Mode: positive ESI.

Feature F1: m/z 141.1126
* 98.0705 45 [C4H8N3+]
* 112.0863 347 [C5H10N3+]
* 113.0808 107 [C4H9N4+]
* 141.1134 999 [C6H13N4+ precursor]
Assignment: Likely formula C6H12N4 ([M+H]+, ion C6H13N4+). tR 8.7 min.
Chance of each structure for C6H12N4 [M+H]+: Methenamine, C1N2CN3CN1CN(C2)C3, p=15%; none of these, p=85%

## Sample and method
Organism: Homo sapiens
Instrument: maXis
Study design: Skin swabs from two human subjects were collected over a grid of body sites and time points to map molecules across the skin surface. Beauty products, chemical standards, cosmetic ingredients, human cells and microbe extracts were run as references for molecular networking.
Sample metadata: material: skin swab
Study: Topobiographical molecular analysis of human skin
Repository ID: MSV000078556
